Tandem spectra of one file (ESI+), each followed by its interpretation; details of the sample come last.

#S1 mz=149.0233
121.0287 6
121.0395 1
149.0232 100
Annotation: Composition C8H5O3+; not identified further. Elutes at 6.0 min. Collision energy 30.
Peak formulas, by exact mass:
121.0287 C7H5O2+ (CO lost)
149.0232 precursor

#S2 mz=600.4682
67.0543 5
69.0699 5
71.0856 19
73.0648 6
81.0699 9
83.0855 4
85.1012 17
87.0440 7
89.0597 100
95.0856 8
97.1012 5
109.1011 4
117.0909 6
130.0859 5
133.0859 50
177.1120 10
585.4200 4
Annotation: Tentative: Polidocanol (C30H62O10, [M+NH4]+), CCCCCCCCCCCCOCCOCCOCCOCCOCCOCCOCCOCCOCCO, or a close isomer. The spectrum does not place double bonds or branches. Class: Organic oxygen compounds / Organooxygen compounds. Elutes at 6.5 min. Collision energy 30.
Peak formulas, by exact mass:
69.0699 C5H9+
71.0856 C5H11+
73.0648 C4H9O+
83.0855 C6H11+
85.1012 C6H13+
87.0440 C4H7O2+
89.0597 C4H9O2+
97.1012 C7H13+
117.0909 C6H13O2+
133.0859 C6H13O3+
177.1120 C8H17O4+

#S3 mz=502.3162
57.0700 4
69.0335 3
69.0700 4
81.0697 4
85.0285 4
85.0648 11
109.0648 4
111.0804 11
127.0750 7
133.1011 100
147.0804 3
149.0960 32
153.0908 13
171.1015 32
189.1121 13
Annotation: [M+NH4]+ of C29H40O6; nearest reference CCCc1ccc(C2OC(C(O)CO)C3OC(c4ccc(CCC)cc4)OC(CCC)C3O2)cc1, or a close isomer. (Benzene and substituted derivatives). Elutes at 6.3 min. Collision energy 30.
Peak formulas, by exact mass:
85.0648 C5H9O+
109.0648 C7H9O+
133.1011 C10H13+
147.0804 C10H11O+
149.0960 C10H13O+
153.0908 C9H13O2+
171.1015 C9H15O3+
189.1121 C9H17O4+

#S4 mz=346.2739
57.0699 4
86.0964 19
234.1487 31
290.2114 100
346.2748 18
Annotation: C22H36NO2+; most likely C22H35NO2 as [M+H]+. No structure assigned. Elutes at 6.0 min. Collision energy 30.
Possible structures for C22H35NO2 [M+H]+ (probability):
CC(C)(C)c1cc(CCC(=O)N2CCCCC2)cc(C(C)(C)C)c1O, p=49%
none of these, p=51%
Peak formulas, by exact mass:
86.0964 C5H12N+
234.1487 C14H20NO2+ (C8H16 lost)
290.2114 C18H28NO2+ (C4H8 lost)
346.2748 precursor

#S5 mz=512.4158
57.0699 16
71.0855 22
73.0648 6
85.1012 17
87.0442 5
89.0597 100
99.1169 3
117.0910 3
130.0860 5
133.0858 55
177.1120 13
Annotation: Composition C26H58NO8+; not identified further. Likely class: Organooxygen compounds. Elutes at 6.5 min. Collision energy 30.
Peak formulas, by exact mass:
57.0699 C4H9+
71.0855 C5H11+
73.0648 C4H9O+
85.1012 C6H13+
87.0442 C4H7O2+
89.0597 C4H9O2+
133.0858 C6H13O3+
177.1120 C8H17O4+

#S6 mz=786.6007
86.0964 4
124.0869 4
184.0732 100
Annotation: Lipid: PC 36:2 (C44H84NO8P, [M+H]+). Elutes at 6.6 min. Collision energy 30.
Peak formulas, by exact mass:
184.0732 C5H15NO4P+

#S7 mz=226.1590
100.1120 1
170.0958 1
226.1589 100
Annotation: Composition C16H20N+; not identified further. Elutes at 6.2 min. Collision energy 30.
Peak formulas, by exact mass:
100.1120 C6H14N+ (C10H6 lost)
170.0958 C12H12N+ (C4H8 lost)
226.1589 precursor

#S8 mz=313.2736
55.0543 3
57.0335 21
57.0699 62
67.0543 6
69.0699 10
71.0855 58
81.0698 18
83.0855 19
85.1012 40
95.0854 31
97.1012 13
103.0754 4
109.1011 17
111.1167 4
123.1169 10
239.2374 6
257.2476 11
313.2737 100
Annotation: Composition C19H37O3+; not identified further. Likely class: Glycerolipids. Elutes at 6.5 min. Collision energy 30.
Peak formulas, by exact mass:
55.0543 C4H7+
57.0335 C3H5O+
57.0699 C4H9+
67.0543 C5H7+
69.0699 C5H9+
71.0855 C5H11+
81.0698 C6H9+
83.0855 C6H11+
85.1012 C6H13+
95.0854 C7H11+
97.1012 C7H13+
103.0754 C5H11O2+
109.1011 C8H13+
111.1167 C8H15+
123.1169 C9H15+ (C10H22O3 lost)
239.2374 C16H31O+ (C3H6O2 lost)
257.2476 C16H33O2+ (C3H4O lost)
313.2737 precursor

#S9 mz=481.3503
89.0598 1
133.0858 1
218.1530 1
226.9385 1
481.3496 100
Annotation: C26H50NaO6+; most likely C26H50O6 as [M+Na]+. No structure assigned. This ion alone may not settle the call. Elutes at 6.1 min. Collision energy 30.

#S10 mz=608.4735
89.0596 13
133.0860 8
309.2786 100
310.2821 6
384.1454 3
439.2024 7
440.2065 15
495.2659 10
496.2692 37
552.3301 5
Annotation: C32H66NO9+; most likely C32H62O9 as [M+NH4]+. No structure assigned. Elutes at 6.2 min. Collision energy 30.
Possible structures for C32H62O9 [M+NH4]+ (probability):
CCCCCCCCC=CCCCCCCCC(=O)OCCOCCOCCOCCOCCOCCOCCO (in silico), p=18%
none of these, p=82%
Peak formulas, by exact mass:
309.2786 C20H37O2+

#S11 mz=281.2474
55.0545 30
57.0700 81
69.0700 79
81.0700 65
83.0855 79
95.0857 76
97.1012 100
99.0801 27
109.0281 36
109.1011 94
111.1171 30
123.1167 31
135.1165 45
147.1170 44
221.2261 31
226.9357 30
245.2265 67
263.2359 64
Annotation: Composition C18H33O2+; not identified further. Elutes at 5.9 min. Collision energy 30.
Peak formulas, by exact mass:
55.0545 C4H7+
57.0700 C4H9+
69.0700 C5H9+
81.0700 C6H9+
83.0855 C6H11+ (C12H22O2 lost)
95.0857 C7H11+ (C11H22O2 lost)
97.1012 C7H13+ (C11H20O2 lost)
99.0801 C6H11O+ (C12H22O lost)
109.1011 C8H13+ (C10H20O2 lost)
111.1171 C8H15+ (C10H18O2 lost)
123.1167 C9H15+ (C9H18O2 lost)
135.1165 C10H15+ (C8H18O2 lost)
147.1170 C11H15+ (C7H18O2 lost)
221.2261 C16H29+ (C2H4O2 lost)
245.2265 C18H29+ (2 H2O lost)

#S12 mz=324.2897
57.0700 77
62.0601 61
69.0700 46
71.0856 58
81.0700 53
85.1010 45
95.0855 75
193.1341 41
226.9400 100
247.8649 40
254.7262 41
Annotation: N-acylethanolamine; NAE 18:2; C20H37NO2; [M+H]+. Double-bond position and branching are not determined. Elutes at 6.2 min. Collision energy 30.
Peak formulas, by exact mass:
57.0700 C4H9+
62.0601 C2H8NO+
69.0700 C5H9+
71.0856 C5H11+
81.0700 C6H9+
85.1010 C6H13+
95.0855 C7H11+

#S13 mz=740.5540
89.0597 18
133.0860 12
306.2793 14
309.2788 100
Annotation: C38H78NO12+; most likely C38H74O12 as [M+NH4]+. No structure assigned. Likely class: Fatty Acyls. Elutes at 6.1 min. Collision energy 30.
Possible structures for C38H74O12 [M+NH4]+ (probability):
CCCCCCCCC=CCCCCCCCC(=O)OCCOCCOCCOCCOCCOCCOCCOCCOCCOCCO (in silico), p=22%
none of these, p=78%
Peak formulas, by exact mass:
89.0597 C4H9O2+
133.0860 C6H13O3+
306.2793 C20H36NO+
309.2788 C20H37O2+

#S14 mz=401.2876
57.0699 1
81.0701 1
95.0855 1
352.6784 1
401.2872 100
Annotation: C20H42NaO6+; most likely C20H42O6 as [M+Na]+. No structure assigned. Likely class: Organooxygen compounds. This ion alone may not settle the call. Elutes at 5.9 min. Collision energy 30.
Peak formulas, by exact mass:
57.0699 C4H9+
81.0701 C6H9+
95.0855 C7H11+
401.2872 precursor

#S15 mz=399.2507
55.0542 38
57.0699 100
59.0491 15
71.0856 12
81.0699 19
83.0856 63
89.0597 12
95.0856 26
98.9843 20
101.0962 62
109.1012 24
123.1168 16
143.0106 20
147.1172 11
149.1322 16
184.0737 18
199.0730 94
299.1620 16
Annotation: [M+H]+ of C18H39O7P. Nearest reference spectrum Tri(butoxyethyl)phosphate, C(C)CCOCCOP(=O)(OCCOCCCC)OCCOCCCC; the fit is partial, so an isomer is as likely. Class: Organic acids and derivatives / Organic phosphoric acids and derivatives. Elutes at 5.9 min. Collision energy 30.
Peak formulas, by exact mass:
55.0542 C4H7+
57.0699 C4H9+
59.0491 C3H7O+
83.0856 C6H11+
89.0597 C4H9O2+
98.9843 H4O4P+
101.0962 C6H13O+
143.0106 C2H8O5P+
199.0730 C6H16O5P+
299.1620 C12H28O6P+ (C6H12O lost)

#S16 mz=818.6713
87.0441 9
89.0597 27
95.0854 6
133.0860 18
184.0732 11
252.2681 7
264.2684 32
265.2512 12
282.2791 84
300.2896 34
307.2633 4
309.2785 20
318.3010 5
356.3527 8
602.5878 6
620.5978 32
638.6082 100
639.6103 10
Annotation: C46H92NO10+; most likely C46H91NO10 as [M+H]+. No structure assigned. Likely class: Sphingolipids. Elutes at 6.6 min. Collision energy 30.
Peak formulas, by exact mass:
87.0441 C4H7O2+
95.0854 C7H11+
184.0732 C9H12O4+•
252.2681 C17H34N+
264.2684 C18H34N+
282.2791 C18H36NO+
300.2896 C18H38NO2+
309.2785 C20H37O2+
318.3010 C18H40NO3+
356.3527 C22H46NO2+
620.5978 C40H78NO3+ (C6H14O7 lost)
638.6082 C40H80NO4+ (C6H12O6 lost)

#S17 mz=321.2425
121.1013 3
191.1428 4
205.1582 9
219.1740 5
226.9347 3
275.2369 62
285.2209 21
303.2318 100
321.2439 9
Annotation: C20H33O3+; most likely C20H32O3 as [M+H]+. No structure assigned. Elutes at 5.9 min. Collision energy 30.
Peak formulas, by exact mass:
205.1582 C14H21O+ (C6H12O2 lost)
219.1740 C15H23O+ (C5H10O2 lost)
275.2369 C19H31O+ (CH2O2 lost)
285.2209 C20H29O+ (2 H2O lost)
303.2318 C20H31O2+ (H2O lost)
321.2439 precursor

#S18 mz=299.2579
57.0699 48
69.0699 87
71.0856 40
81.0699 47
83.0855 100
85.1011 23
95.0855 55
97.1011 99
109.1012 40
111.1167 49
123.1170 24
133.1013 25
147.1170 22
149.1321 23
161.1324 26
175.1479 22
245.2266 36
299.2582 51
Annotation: Composition C18H35O3+; not identified further. Elutes at 6.5 min. Collision energy 30.
Peak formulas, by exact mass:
57.0699 C4H9+
69.0699 C5H9+
71.0856 C5H11+
81.0699 C6H9+
83.0855 C6H11+
85.1011 C6H13+
95.0855 C7H11+
97.1011 C7H13+
109.1012 C8H13+ (C10H22O3 lost)
111.1167 C8H15+ (C10H20O3 lost)
123.1170 C9H15+ (C9H20O3 lost)
133.1013 C10H13+ (C8H22O3 lost)
147.1170 C11H15+ (C7H20O3 lost)
149.1321 C11H17+ (C7H18O3 lost)
161.1324 C12H17+ (C6H18O3 lost)
245.2266 C18H29+ (3 H2O lost)
299.2582 precursor

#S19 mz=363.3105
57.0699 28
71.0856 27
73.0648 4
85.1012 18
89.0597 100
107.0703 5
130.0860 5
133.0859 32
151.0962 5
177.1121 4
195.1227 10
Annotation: Putatively 3,6,9,12-Tetraoxatetracosan-1-ol (C20H42O5, [M+H]+): CCCCCCCCCCCCOCCOCCOCCOCCO Chain, branch and double-bond positions are not determined. Elutes at 6.5 min. Collision energy 30.
Peak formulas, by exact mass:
57.0699 C4H9+
71.0856 C5H11+
73.0648 C4H9O+
85.1012 C6H13+
107.0703 C4H11O3+
151.0962 C6H15O4+
195.1227 C8H19O5+ (C12H24 lost)

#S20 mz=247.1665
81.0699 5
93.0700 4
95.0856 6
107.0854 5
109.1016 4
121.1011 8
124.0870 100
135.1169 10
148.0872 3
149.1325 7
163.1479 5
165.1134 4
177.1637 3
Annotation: Composition C12H19N6+; not identified further. Elutes at 6.2 min. Collision energy 30.
Peak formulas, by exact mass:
81.0699 C6H9+ (C6H10N6 lost)
95.0856 C7H11+ (C5H8N6 lost)
107.0854 C8H11+ (C4H8N6 lost)
109.1016 C8H13+ (C4H6N6 lost)
124.0870 C6H10N3+ (C6H9N3 lost)

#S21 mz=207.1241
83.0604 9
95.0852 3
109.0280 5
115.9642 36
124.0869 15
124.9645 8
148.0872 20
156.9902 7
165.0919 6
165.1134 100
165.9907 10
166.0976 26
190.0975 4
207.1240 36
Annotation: Composition C10H15N4O+; not identified further. Elutes at 5.9 min. Collision energy 30.
Peak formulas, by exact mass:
83.0604 C4H7N2+ (C6H8N2O lost)
124.0869 C6H10N3+ (C4H5NO lost)
148.0872 C8H10N3+ (C2H5NO lost)
165.1134 C8H13N4+ (C2H2O lost)
166.0976 C8H12N3O+ (C2H3N lost)
190.0975 C10H12N3O+ (NH3 lost)
207.1240 precursor

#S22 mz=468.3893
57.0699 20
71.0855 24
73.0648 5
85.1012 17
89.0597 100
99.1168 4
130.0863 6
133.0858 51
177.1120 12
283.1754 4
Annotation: C24H54NO7+; most likely C24H50O7 as [M+NH4]+. No structure assigned. Likely class: Organooxygen compounds. Elutes at 6.5 min. Collision energy 30.
Possible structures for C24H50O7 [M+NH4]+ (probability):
Hexaethylene glycol monododecyl ether, CCCCCCCCCCCCOCCOCCOCCOCCOCCOCCO, p=56%
none of these, p=44%
Peak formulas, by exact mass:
57.0699 C4H9+
71.0855 C5H11+
73.0648 C4H9O+
85.1012 C6H13+
283.1754 C12H27O7+ (C12H27N lost)

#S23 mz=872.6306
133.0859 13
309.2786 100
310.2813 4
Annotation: C44H90NO15+; most likely C44H86O15 as [M+NH4]+. No structure assigned. Elutes at 6.0 min. Collision energy 30.
Possible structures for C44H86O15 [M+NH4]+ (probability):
CCCCCCCCC=CCCCCCCCC(=O)OCCOCCOCCOCCOCCOCCOCCOCCOCCOCCOCCOCCOCCO (in silico), p=20%
none of these, p=80%
Peak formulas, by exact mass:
133.0859 C6H13O3+
309.2786 C20H37O2+

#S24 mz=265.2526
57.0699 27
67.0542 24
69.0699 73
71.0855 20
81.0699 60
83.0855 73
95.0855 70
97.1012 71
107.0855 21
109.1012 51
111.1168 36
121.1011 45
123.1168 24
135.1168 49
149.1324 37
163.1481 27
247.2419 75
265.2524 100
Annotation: Composition C18H33O+; not identified further. Likely class: Fatty Acyls. Elutes at 6.1 min. Collision energy 30.
Peak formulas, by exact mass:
57.0699 C4H9+
67.0542 C5H7+ (C13H26O lost)
69.0699 C5H9+ (C13H24O lost)
71.0855 C5H11+ (C13H22O lost)
81.0699 C6H9+ (C12H24O lost)
83.0855 C6H11+ (C12H22O lost)
95.0855 C7H11+ (C11H22O lost)
97.1012 C7H13+ (C11H20O lost)
107.0855 C8H11+ (C10H22O lost)
109.1012 C8H13+ (C10H20O lost)
111.1168 C8H15+ (C10H18O lost)
121.1011 C9H13+ (C9H20O lost)
123.1168 C9H15+ (C9H18O lost)
135.1168 C10H15+ (C8H18O lost)
149.1324 C11H17+ (C7H16O lost)
163.1481 C12H19+ (C6H14O lost)
247.2419 C18H31+ (H2O lost)
265.2524 precursor

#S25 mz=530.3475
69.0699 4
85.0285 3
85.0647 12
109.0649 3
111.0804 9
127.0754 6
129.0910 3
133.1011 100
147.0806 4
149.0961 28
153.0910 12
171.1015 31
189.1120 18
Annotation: Composition C31H48NO6+; not identified further. Likely class: Benzene and substituted derivatives. Elutes at 6.3 min. Collision energy 30.
Peak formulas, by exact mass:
69.0699 C5H9+
85.0647 C5H9O+
111.0804 C7H11O+
127.0754 C7H11O2+
133.1011 C10H13+
149.0961 C10H13O+
153.0910 C9H13O2+
171.1015 C9H15O3+
189.1120 C9H17O4+

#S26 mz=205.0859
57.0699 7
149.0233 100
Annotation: Composition C12H13O3+; not identified further. Elutes at 6.0 min. Collision energy 30.
Possible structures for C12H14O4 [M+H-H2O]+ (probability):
Diethyl phthalate, CCOC(=O)c1ccccc1C(=O)OCC, p=30%
Monobutyl phthalate, CCCCOC(=O)c1ccccc1C(=O)O, p=5%
none of these, p=65%
Peak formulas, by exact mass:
57.0699 C4H9+ (C8H4O3 lost)
149.0233 C8H5O3+ (C4H8 lost)

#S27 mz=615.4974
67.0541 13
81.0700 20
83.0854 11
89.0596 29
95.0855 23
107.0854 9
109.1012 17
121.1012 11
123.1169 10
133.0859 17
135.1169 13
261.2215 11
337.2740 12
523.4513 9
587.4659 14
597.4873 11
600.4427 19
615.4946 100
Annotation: Formula only (level 4): C39H66O5, [M+H]+. Elutes at 6.6 min. Collision energy 30.
Peak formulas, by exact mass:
67.0541 C5H7+
81.0700 C6H9+
83.0854 C6H11+
95.0855 C7H11+
107.0854 C8H11+
109.1012 C8H13+
121.1012 C9H13+
123.1169 C9H15+
135.1169 C10H15+
261.2215 C18H29O+
337.2740 C21H37O3+
523.4513 C36H59O2+ (C3H8O3 lost)
587.4659 C37H63O5+ (C2H4 lost)
597.4873 C39H65O4+ (H2O lost)
615.4946 precursor

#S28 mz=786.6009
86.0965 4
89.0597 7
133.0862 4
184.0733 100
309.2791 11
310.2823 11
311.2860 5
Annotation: Lipid: PC 36:2 (C44H84NO8P, [M+H]+). Elutes at 6.1 min. Collision energy 30.
Peak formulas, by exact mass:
184.0733 C5H15NO4P+
309.2791 C20H37O2+

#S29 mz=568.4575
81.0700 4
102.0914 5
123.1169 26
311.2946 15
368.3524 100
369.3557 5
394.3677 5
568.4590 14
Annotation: Composition C33H62NO6+; not identified further. Likely class: Fatty Acyls. Elutes at 5.9 min. Collision energy 30.
Peak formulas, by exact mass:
81.0700 C6H9+
102.0914 C5H12NO+
123.1169 C9H15+
311.2946 C20H39O2+
368.3524 C23H46NO2+
394.3677 C25H48NO2+ (C8H14O4 lost)
568.4590 precursor

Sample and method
Source: Lacticaseibacillus casei
Mass spectrometer: Thermo Orbitrap Exploris 120
Dose: 1.5 mM
Treatment: hydrogen peroxide oxidative stress
Material: bacterial cells
Genotype: wild type
Method: positive ion mode, reversed phase
Time: 2 hours
Medium: MRS
Study: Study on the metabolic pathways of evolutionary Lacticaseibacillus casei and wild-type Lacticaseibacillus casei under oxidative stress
